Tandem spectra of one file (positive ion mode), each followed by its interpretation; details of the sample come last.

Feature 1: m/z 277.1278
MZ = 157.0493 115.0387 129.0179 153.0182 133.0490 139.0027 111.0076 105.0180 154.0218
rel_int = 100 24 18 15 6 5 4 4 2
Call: Putatively Triethyl citrate (C12H20O7, [M+H]+): C(C)OC(=O)CC(O)(CC(=O)OCC)C(=O)OCC. Class: Organic acids and derivatives / Carboxylic acids and derivatives. Eluted at 194 s.
Peak assignments: 157.0493 C7H9O4+ (loss of C5H12O3) | 133.0490 C5H9O4+ (loss of C7H12O3) | 129.0179 C5H5O4+ (loss of C7H16O3) | 115.0387 C5H7O3+ (loss of C7H14O4) | 111.0076 C5H3O3+ (loss of C7H18O4) | 105.0180 C3H5O4+ (loss of C9H16O3)

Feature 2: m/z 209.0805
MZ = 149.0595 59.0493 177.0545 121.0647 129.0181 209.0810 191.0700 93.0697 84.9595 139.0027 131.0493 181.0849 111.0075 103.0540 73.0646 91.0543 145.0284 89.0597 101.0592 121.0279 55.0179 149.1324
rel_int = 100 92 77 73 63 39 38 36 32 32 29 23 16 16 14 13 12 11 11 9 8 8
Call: The ion is C11H13O4+. Eluted at 135 s.
Peak assignments: 209.0810 precursor | 191.0700 C11H11O3+ (loss of H2O) | 181.0849 C10H13O3+ (loss of CO) | 177.0545 C10H9O3+ (loss of CH4O) | 149.0595 C9H9O2+ (loss of C2H4O2) | 145.0284 C9H5O2+ (loss of C2H8O2) | 131.0493 C9H7O+ (loss of C2H6O3) | 129.0181 C5H5O4+ (loss of C6H8) | 121.0647 C8H9O+ (loss of C3H4O3) | 121.0279 C7H5O2+ (loss of C4H8O2) | 111.0075 C5H3O3+ (loss of C6H10O) | 103.0540 C8H7+ (loss of C3H6O4) | 101.0592 C5H9O2+ (loss of C6H4O2) | 93.0697 C7H9+ (loss of C4H4O4) | 91.0543 C7H7+ (loss of C4H6O4) | 89.0597 C4H9O2+ (loss of C7H4O2) | 73.0646 C4H9O+ (loss of C7H4O3) | 59.0493 C3H7O+ (loss of C8H6O3) | 55.0179 C3H3O+ (loss of C8H10O3)

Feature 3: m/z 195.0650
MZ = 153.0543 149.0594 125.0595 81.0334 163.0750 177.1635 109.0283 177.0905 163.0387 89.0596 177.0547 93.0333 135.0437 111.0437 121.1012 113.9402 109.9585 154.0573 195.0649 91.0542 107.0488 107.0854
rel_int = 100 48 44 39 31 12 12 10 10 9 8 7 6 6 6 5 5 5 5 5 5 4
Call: The ion is C10H11O4+. Eluted at 193 s.
Peak assignments: 195.0649 precursor | 177.0547 C10H9O3+ (loss of H2O) | 163.0387 C9H7O3+ (loss of CH4O) | 153.0543 C8H9O3+ (loss of C2H2O) | 149.0594 C9H9O2+ (loss of CH2O2) | 135.0437 C8H7O2+ (loss of C2H4O2) | 125.0595 C7H9O2+ (loss of C3H2O2) | 111.0437 C6H7O2+ (loss of C4H4O2) | 109.0283 C6H5O2+ (loss of C4H6O2) | 107.0854 C8H11+ (loss of C2O4) | 107.0488 C7H7O+ (loss of C3H4O3) | 93.0333 C6H5O+ (loss of C4H6O3) | 91.0542 C7H7+ (loss of C3H4O4) | 81.0334 C5H5O+ (loss of C5H6O3)

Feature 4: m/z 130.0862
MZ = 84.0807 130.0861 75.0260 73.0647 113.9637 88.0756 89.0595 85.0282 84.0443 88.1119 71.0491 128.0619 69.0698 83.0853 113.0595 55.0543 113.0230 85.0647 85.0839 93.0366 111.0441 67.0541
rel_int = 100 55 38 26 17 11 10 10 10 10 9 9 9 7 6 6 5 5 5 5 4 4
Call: Likely formula C6H11NO2 ([M+H]+, ion C6H12NO2+). Eluted at 175 s.
Peak assignments: 130.0861 precursor | 113.0595 C6H9O2+ (loss of NH3) | 89.0595 C4H9O2+ (loss of C2H3N) | 88.0756 C4H10NO+ (loss of C2H2O) | 85.0647 C5H9O+ (loss of CH3NO) | 85.0282 C4H5O2+ (loss of C2H7N) | 84.0807 C5H10N+ (loss of CH2O2) | 84.0443 C4H6NO+ (loss of C2H6O) | 73.0647 C4H9O+ (loss of C2H3NO) | 71.0491 C4H7O+ (loss of C2H5NO) | 69.0698 C5H9+ (loss of CH3NO2) | 67.0541 C5H7+ (loss of CH5NO2) | 55.0543 C4H7+ (loss of C2H5NO2)

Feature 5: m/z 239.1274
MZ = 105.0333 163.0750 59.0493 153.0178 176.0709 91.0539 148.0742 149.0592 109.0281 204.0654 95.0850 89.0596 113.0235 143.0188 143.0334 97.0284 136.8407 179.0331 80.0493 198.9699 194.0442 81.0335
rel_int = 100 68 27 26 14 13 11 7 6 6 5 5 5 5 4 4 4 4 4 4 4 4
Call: Likely formula C13H18O4 ([M+H]+, ion C13H19O4+). Eluted at 136 s.
Chance of each structure for C13H18O4 [M+H]+: 0.14 2-[2-(2-methoxyethoxy)ethoxy]-1-phenylethanone, COCCOCCOCC(=O)c1ccccc1 | 0.09 1-(2-hydroxypropoxy)propan-2-yl benzoate, CC(O)COCC(C)OC(=O)c1ccccc1 | 0.77 something else
Peak assignments: 163.0750 C10H11O2+ (loss of C3H8O2) | 153.0178 C7H5O4+ (loss of C6H14) | 149.0592 C9H9O2+ (loss of C4H10O2) | 143.0334 C6H7O4+ (loss of C7H12) | 113.0235 C5H5O3+ (loss of C8H14O) | 109.0281 C6H5O2+ (loss of C7H14O2) | 105.0333 C7H5O+ (loss of C6H14O3) | 97.0284 C5H5O2+ (loss of C8H14O2) | 95.0850 C7H11+ (loss of C6H8O4) | 91.0539 C7H7+ (loss of C6H12O4) | 89.0596 C4H9O2+ (loss of C9H10O2) | 59.0493 C3H7O+ (loss of C10H12O3)

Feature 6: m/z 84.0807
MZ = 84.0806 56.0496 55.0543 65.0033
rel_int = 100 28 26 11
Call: Likely formula C5H9N ([M+H]+, ion C5H10N+). Eluted at 202 s.
Chance of each structure for C5H9N [M+H]+: 0.26 2-methyl-1-azabicyclo[1.1.1]pentane, CC1C2CN1C2 | 0.13 1,2,3,6-Tetrahydropyridine, C1=CCNCC1 | 0.10 2-ethyl-3-methyl-2H-azirine, CCC1N=C1C | 0.51 something else
Peak assignments: 84.0806 precursor | 56.0496 C3H6N+ (loss of C2H4) | 55.0543 C4H7+ (loss of CH3N)

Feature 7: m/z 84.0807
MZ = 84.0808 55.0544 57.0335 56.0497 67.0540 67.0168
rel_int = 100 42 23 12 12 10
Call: The ion is C5H10N+. Eluted at 152 s.
Peak assignments: 84.0808 precursor | 67.0540 C5H7+ (loss of NH3) | 56.0497 C3H6N+ (loss of C2H4) | 55.0544 C4H7+ (loss of CH3N)

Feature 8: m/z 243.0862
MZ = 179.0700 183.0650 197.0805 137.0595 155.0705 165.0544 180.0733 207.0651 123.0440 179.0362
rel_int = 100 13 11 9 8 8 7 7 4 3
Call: Likely formula C11H14O6 ([M+H]+, ion C11H15O6+). Eluted at 181 s.
Peak assignments: 207.0651 C11H11O4+ (loss of 2 H2O) | 197.0805 C10H13O4+ (loss of CH2O2) | 183.0650 C9H11O4+ (loss of C2H4O2) | 179.0700 C10H11O3+ (loss of CH2O2 + H2O) | 165.0544 C9H9O3+ (loss of C2H6O3) | 155.0705 C8H11O3+ (loss of C3H4O3) | 137.0595 C8H9O2+ (loss of C3H6O4)

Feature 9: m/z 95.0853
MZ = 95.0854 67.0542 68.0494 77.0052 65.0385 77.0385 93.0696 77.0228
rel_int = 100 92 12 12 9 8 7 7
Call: The ion is C7H11+. May be an in-source fragment. Eluted at 227 s.
Peak assignments: 95.0854 precursor | 67.0542 C5H7+ (loss of C2H4) | 65.0385 C5H5+ (loss of C2H6)

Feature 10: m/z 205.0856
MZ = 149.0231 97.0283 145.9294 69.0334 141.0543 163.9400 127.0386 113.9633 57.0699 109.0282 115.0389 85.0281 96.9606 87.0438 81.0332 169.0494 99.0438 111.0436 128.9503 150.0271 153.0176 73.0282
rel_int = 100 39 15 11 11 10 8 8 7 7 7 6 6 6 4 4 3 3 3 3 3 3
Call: The ion is C12H13O3+. May be an in-source fragment. Eluted at 144 s.
Peak assignments: 149.0231 C8H5O3+ (loss of C4H8) | 141.0543 C7H9O3+ (loss of C5H4) | 127.0386 C6H7O3+ (loss of C6H6) | 115.0389 C5H7O3+ (loss of C7H6) | 109.0282 C6H5O2+ (loss of C6H8O) | 97.0283 C5H5O2+ (loss of C7H8O) | 87.0438 C4H7O2+ (loss of C8H6O) | 85.0281 C4H5O2+ (loss of C8H8O) | 81.0332 C5H5O+ (loss of C7H8O2) | 69.0334 C4H5O+ (loss of C8H8O2) | 57.0699 C4H9+ (loss of C8H4O3)

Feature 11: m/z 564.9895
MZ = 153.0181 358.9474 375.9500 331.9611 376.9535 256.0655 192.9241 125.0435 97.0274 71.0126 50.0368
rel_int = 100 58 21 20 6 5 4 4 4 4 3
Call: No annotation. Eluted at 156 s.

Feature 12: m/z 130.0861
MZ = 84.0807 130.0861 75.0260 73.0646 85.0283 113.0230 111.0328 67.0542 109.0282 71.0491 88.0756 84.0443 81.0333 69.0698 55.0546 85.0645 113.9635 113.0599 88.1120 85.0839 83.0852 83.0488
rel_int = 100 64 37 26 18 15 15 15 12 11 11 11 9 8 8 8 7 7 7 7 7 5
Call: Likely formula C6H11NO2 ([M+H]+, ion C6H12NO2+). Eluted at 143 s.
Peak assignments: 130.0861 precursor | 113.0599 C6H9O2+ (loss of NH3) | 88.0756 C4H10NO+ (loss of C2H2O) | 85.0645 C5H9O+ (loss of CH3NO) | 85.0283 C4H5O2+ (loss of C2H7N) | 84.0807 C5H10N+ (loss of CH2O2) | 84.0443 C4H6NO+ (loss of C2H6O) | 83.0488 C5H7O+ (loss of CH5NO) | 81.0333 C5H5O+ (loss of CH7NO) | 73.0646 C4H9O+ (loss of C2H3NO) | 71.0491 C4H7O+ (loss of C2H5NO) | 69.0698 C5H9+ (loss of CH3NO2) | 67.0542 C5H7+ (loss of CH5NO2) | 55.0546 C4H7+ (loss of C2H5NO2)

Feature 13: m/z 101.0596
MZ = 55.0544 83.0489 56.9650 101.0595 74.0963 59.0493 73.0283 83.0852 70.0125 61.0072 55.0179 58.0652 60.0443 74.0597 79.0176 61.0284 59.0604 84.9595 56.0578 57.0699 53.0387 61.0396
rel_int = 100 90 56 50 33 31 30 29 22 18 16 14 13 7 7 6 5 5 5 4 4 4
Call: The ion is C5H9O2+. May be an in-source fragment. Eluted at 168 s.
Peak assignments: 101.0595 precursor | 83.0489 C5H7O+ (loss of H2O) | 73.0283 C3H5O2+ (loss of C2H4) | 61.0284 C2H5O2+ (loss of C3H4) | 59.0493 C3H7O+ (loss of C2H2O) | 57.0699 C4H9+ (loss of CO2) | 55.0544 C4H7+ (loss of CH2O2) | 55.0179 C3H3O+ (loss of C2H6O) | 53.0387 C4H5+ (loss of CH4O2)

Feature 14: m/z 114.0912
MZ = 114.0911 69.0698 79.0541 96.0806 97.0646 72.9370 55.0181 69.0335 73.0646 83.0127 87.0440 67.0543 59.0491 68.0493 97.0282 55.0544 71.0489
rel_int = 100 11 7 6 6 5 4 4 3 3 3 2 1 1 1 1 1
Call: The ion is C6H12NO+. Eluted at 137 s.
Peak assignments: 114.0911 precursor | 97.0646 C6H9O+ (loss of NH3) | 96.0806 C6H10N+ (loss of H2O) | 79.0541 C6H7+ (loss of H2O + NH3) | 73.0646 C4H9O+ (loss of C2H3N) | 71.0489 C4H7O+ (loss of C2H5N) | 69.0698 C5H9+ (loss of CH3NO) | 69.0335 C4H5O+ (loss of C2H7N) | 68.0493 C4H6N+ (loss of C2H6O) | 67.0543 C5H7+ (loss of CH5NO) | 59.0491 C3H7O+ (loss of C3H5N) | 55.0544 C4H7+ (loss of C2H5NO) | 55.0181 C3H3O+ (loss of C3H9N)

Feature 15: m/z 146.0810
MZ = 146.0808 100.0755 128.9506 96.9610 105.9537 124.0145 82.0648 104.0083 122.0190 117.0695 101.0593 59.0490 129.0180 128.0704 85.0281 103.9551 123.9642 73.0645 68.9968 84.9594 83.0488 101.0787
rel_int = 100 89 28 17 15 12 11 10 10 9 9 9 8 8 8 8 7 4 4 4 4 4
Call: Likely formula C6H11NO3 ([M+H]+, ion C6H12NO3+). Class: Carboxylic acids and derivatives. Eluted at 218 s.
Peak assignments: 146.0808 precursor | 128.0704 C6H10NO2+ (loss of H2O) | 101.0593 C5H9O2+ (loss of CH3NO) | 100.0755 C5H10NO+ (loss of CH2O2) | 85.0281 C4H5O2+ (loss of C2H7NO) | 83.0488 C5H7O+ (loss of CH5NO2) | 82.0648 C5H8N+ (loss of CH2O2 + H2O) | 73.0645 C4H9O+ (loss of C2H3NO2) | 68.9968 C3HO2+ (loss of C3H11NO) | 59.0490 C3H7O+ (loss of C3H5NO2)

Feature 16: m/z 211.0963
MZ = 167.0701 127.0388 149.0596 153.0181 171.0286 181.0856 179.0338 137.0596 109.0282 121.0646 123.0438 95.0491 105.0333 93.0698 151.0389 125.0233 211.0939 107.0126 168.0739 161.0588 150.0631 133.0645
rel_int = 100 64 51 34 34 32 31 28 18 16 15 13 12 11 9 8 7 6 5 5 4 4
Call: The ion is C11H15O4+. Eluted at 153 s.
Peak assignments: 211.0939 precursor | 181.0856 C10H13O3+ (loss of CH2O) | 167.0701 C9H11O3+ (loss of C2H4O) | 161.0588 C10H9O2+ (loss of CH6O2) | 153.0181 C7H5O4+ (loss of C4H10) | 151.0389 C8H7O3+ (loss of C3H8O) | 149.0596 C9H9O2+ (loss of C2H6O2) | 137.0596 C8H9O2+ (loss of C3H6O2) | 127.0388 C6H7O3+ (loss of C5H8O) | 125.0233 C6H5O3+ (loss of C5H10O) | 123.0438 C7H7O2+ (loss of C4H8O2) | 121.0646 C8H9O+ (loss of C3H6O3) | 109.0282 C6H5O2+ (loss of C5H10O2) | 105.0333 C7H5O+ (loss of C4H10O3) | 95.0491 C6H7O+ (loss of C5H8O3) | 93.0698 C7H9+ (loss of C4H6O4)

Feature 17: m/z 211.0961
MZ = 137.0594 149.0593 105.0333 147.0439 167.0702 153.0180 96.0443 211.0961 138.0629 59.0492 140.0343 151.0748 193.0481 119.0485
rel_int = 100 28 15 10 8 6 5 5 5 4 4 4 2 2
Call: The ion is C11H15O4+. Eluted at 195 s.
Peak assignments: 211.0961 precursor | 167.0702 C9H11O3+ (loss of C2H4O) | 153.0180 C7H5O4+ (loss of C4H10) | 149.0593 C9H9O2+ (loss of C2H6O2) | 147.0439 C9H7O2+ (loss of C2H8O2) | 137.0594 C8H9O2+ (loss of C3H6O2) | 105.0333 C7H5O+ (loss of C4H10O3) | 59.0492 C3H7O+ (loss of C8H8O3)

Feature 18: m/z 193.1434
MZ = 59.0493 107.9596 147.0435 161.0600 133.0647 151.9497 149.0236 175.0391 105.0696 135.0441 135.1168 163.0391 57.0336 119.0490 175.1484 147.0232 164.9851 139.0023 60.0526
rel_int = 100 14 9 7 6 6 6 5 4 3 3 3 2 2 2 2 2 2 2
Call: Likely formula C9H20O4 ([M+H]+, ion C9H21O4+). Class: Organooxygen compounds. Eluted at 219 s.
Chance of each structure for C9H20O4 [M+H]+: 0.26 2-[2-(2-hydroxypropoxy)propoxy]propan-1-ol, CC(O)COC(C)COC(C)CO | 0.03 3-[3-(3-hydroxypropoxy)propoxy]propan-1-ol, OCCCOCCCOCCCO | 0.71 something else
Peak assignments: 105.0696 C8H9+ (loss of CH12O4) | 59.0493 C3H7O+ (loss of C6H14O3)

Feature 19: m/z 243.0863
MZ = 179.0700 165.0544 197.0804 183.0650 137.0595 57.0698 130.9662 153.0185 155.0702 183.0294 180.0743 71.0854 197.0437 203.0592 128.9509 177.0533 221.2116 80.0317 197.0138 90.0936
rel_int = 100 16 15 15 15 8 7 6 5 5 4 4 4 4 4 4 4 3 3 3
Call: Likely formula C11H14O6 ([M+H]+, ion C11H15O6+). Eluted at 203 s.
Peak assignments: 197.0804 C10H13O4+ (loss of CH2O2) | 197.0437 C9H9O5+ (loss of C2H6O) | 183.0650 C9H11O4+ (loss of C2H4O2) | 183.0294 C8H7O5+ (loss of C3H8O) | 179.0700 C10H11O3+ (loss of CH2O2 + H2O) | 165.0544 C9H9O3+ (loss of C2H6O3) | 155.0702 C8H11O3+ (loss of C3H4O3) | 153.0185 C7H5O4+ (loss of C4H10O2) | 137.0595 C8H9O2+ (loss of C3H6O4) | 71.0854 C5H11+ (loss of C6H4O6) | 57.0698 C4H9+ (loss of C7H6O6)

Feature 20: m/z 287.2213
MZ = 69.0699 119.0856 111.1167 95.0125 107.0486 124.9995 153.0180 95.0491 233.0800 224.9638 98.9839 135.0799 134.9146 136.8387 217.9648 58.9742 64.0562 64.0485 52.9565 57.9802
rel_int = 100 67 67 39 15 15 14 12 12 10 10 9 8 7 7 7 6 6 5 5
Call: [M+H]+ of C16H30O4: 2,2,4-Trimethyl-1,3-pentadienol diisobutyrate, CC(C)C(=O)OCC(C)(C)C(OC(=O)C(C)C)C(C)C. Class: Carboxylic acids and derivatives. Eluted at 227 s.
Chance of each structure for C16H30O4 [M+H]+: 0.91 2,2,4-Trimethyl-1,3-pentadienol diisobutyrate, CC(C)C(=O)OCC(C)(C)C(OC(=O)C(C)C)C(C)C | 0.09 something else
Peak assignments: 135.0799 C9H11O+ (loss of C7H20O3) | 119.0856 C9H11+ (loss of C7H20O4) | 111.1167 C8H15+ (loss of C8H16O4) | 107.0486 C7H7O+ (loss of C9H24O3) | 95.0491 C6H7O+ (loss of C10H24O3) | 95.0125 C5H3O2+ (loss of C11H28O2) | 69.0699 C5H9+

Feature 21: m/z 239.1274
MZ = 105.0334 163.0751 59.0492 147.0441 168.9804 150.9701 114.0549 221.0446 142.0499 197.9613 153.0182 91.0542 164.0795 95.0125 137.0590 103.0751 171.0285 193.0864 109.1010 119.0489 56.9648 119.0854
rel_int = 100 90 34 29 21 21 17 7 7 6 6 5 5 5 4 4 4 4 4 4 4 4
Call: Likely formula C13H18O4 ([M+H]+, ion C13H19O4+). Eluted at 226 s.
Chance of each structure for C13H18O4 [M+H]+: 0.14 2-[2-(2-methoxyethoxy)ethoxy]-1-phenylethanone, COCCOCCOCC(=O)c1ccccc1 | 0.09 1-(2-hydroxypropoxy)propan-2-yl benzoate, CC(O)COCC(C)OC(=O)c1ccccc1 | 0.77 something else
Peak assignments: 193.0864 C11H13O3+ (loss of C2H6O) | 163.0751 C10H11O2+ (loss of C3H8O2) | 153.0182 C7H5O4+ (loss of C6H14) | 137.0590 C8H9O2+ (loss of C5H10O2) | 105.0334 C7H5O+ (loss of C6H14O3) | 103.0751 C5H11O2+ (loss of C8H8O2) | 95.0125 C5H3O2+ (loss of C8H16O2) | 91.0542 C7H7+ (loss of C6H12O4) | 59.0492 C3H7O+ (loss of C10H12O3)

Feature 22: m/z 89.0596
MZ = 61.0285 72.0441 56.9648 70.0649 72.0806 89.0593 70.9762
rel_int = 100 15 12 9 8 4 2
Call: The ion is C4H9O2+. May be an in-source fragment. Eluted at 202 s.
Peak assignments: 89.0593 precursor | 61.0285 C2H5O2+ (loss of C2H4)

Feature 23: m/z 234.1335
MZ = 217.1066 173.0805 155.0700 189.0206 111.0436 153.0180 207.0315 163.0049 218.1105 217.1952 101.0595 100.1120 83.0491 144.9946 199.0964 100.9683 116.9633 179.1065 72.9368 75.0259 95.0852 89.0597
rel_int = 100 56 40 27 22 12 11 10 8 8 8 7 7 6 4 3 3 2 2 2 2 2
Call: The ion is C10H20NO5+. Eluted at 185 s.
Peak assignments: 217.1066 C10H17O5+ (loss of NH3) | 173.0805 C8H13O4+ (loss of C2H7NO) | 155.0700 C8H11O3+ (loss of C2H9NO2) | 111.0436 C6H7O2+ (loss of C4H13NO3) | 101.0595 C5H9O2+ (loss of C5H11NO3) | 83.0491 C5H7O+ (loss of C5H13NO4)

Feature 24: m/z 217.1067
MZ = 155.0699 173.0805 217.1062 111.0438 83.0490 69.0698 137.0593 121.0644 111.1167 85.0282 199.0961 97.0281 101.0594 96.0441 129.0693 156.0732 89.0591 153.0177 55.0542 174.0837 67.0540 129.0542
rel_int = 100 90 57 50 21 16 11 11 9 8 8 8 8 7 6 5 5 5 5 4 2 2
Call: The ion is C10H17O5+. Eluted at 135 s.
Peak assignments: 217.1062 precursor | 199.0961 C10H15O4+ (loss of H2O) | 173.0805 C8H13O4+ (loss of C2H4O) | 155.0699 C8H11O3+ (loss of C2H6O2) | 137.0593 C8H9O2+ (loss of C2H8O3) | 121.0644 C8H9O+ (loss of C2H8O4) | 111.1167 C8H15+ (loss of C2H2O5) | 111.0438 C6H7O2+ (loss of C4H10O3) | 101.0594 C5H9O2+ (loss of C5H8O3) | 97.0281 C5H5O2+ (loss of C5H12O3) | 89.0591 C4H9O2+ (loss of C6H8O3) | 85.0282 C4H5O2+ (loss of C6H12O3) | 83.0490 C5H7O+ (loss of C5H10O4) | 69.0698 C5H9+ (loss of C5H8O5) | 55.0542 C4H7+ (loss of C6H10O5)

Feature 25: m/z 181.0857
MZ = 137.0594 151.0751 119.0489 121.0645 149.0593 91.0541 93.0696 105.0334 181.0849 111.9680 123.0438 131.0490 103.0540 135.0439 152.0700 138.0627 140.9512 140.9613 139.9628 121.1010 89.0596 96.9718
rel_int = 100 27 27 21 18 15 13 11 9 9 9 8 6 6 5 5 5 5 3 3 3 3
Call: The ion is C10H13O3+. Eluted at 158 s.
Chance of each structure for C10H12O3 [M+H]+: 0.11 Coniferyl alcohol, COc1cc(C=CCO)ccc1O | 0.89 something else
Peak assignments: 181.0849 precursor | 151.0751 C9H11O2+ (loss of CH2O) | 149.0593 C9H9O2+ (loss of CH4O) | 137.0594 C8H9O2+ (loss of C2H4O) | 135.0439 C8H7O2+ (loss of C2H6O) | 131.0490 C9H7O+ (loss of CH6O2) | 123.0438 C7H7O2+ (loss of C3H6O) | 121.0645 C8H9O+ (loss of C2H4O2) | 119.0489 C8H7O+ (loss of C2H6O2) | 105.0334 C7H5O+ (loss of C3H8O2) | 103.0540 C8H7+ (loss of C2H6O3) | 93.0696 C7H9+ (loss of C3H4O3) | 91.0541 C7H7+ (loss of C3H6O3)

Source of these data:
Listed for the study as a whole: Aspergillaceae sp., Meruliaceae sp.
Acquired on: Q Exactive Plus
Study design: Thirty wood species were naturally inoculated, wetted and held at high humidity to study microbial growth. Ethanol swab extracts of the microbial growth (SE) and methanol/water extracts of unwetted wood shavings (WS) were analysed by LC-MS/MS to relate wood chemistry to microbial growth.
Extract: 50/50 methanol/water
Material: unwetted wood shavings
Project: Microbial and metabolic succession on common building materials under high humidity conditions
Tags: metabolomics, built environment, wood
Accession: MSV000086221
